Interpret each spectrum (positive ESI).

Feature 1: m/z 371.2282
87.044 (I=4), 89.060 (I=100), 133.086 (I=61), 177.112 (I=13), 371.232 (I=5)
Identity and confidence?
Ion formula C16H35O9+; adduct and structure open. Class: Organooxygen compounds. It comes off at 3.6 min.
Fragment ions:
371.232: precursor
177.112: C8H17O4+
133.086: C6H13O3+
89.060: C4H9O2+
87.044: C4H7O2+

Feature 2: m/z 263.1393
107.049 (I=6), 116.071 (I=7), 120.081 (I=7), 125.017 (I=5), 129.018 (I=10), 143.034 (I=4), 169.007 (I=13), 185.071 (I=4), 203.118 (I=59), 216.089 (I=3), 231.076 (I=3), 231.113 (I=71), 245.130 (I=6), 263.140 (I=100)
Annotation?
Ion formula C14H19N2O3+; adduct and structure open. It comes off at 3.7 min.
Fragment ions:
263.140: precursor
231.113: C13H15N2O2+ (loss of CH4O)
203.118: C12H15N2O+ (loss of C2H4O2)
185.071: C11H9N2O+ (loss of C3H10O2)
120.081: C8H10N+
116.071: C5H10NO2+
107.049: C7H7O+

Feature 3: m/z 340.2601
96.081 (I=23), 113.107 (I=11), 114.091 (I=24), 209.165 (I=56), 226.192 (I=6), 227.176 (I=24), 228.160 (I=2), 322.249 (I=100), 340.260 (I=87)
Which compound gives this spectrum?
Ion formula C18H34N3O3+; adduct and structure open. Class: Lactams. It comes off at 3.7 min.
Fragment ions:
340.260: precursor
322.249: C18H32N3O2+ (loss of H2O)
227.176: C12H23N2O2+
226.192: C12H24N3O+
209.165: C12H21N2O+
114.091: C6H12NO+
113.107: C6H13N2+
96.081: C6H10N+

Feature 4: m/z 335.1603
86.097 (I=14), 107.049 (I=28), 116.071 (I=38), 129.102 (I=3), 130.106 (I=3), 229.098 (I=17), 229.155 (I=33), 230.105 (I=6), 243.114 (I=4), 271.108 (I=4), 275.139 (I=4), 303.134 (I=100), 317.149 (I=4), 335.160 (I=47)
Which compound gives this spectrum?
Best ion formula, uncertain: C17H23N2O5+. It comes off at 3.8 min.
Fragment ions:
335.160: precursor
303.134: C16H19N2O4+ (loss of CH4O)
271.108: C15H15N2O3+ (loss of C2H8O2)
229.098: C13H13N2O2+
116.071: C5H10NO2+
107.049: C7H7O+
86.097: C5H12N+

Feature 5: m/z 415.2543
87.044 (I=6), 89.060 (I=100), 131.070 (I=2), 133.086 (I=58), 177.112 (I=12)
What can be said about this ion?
C18H38O10, [M+H]+: Nonaethylene glycol or an isomer (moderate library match). OCCOCCOCCOCCOCCOCCOCCOCCOCCO. Belongs to Organic oxygen compounds / Organooxygen compounds. It comes off at 3.8 min.
Fragment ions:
177.112: C8H17O4+
133.086: C6H13O3+
131.070: C6H11O3+
89.060: C4H9O2+
87.044: C4H7O2+

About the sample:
Source given for the study: environmental samples
Acquired on: Q Exactive
Preparation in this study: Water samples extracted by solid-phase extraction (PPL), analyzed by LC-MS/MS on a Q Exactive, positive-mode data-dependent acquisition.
Extract: solid-phase extraction (PPL)
Setting: coral reef, Moorea
Material: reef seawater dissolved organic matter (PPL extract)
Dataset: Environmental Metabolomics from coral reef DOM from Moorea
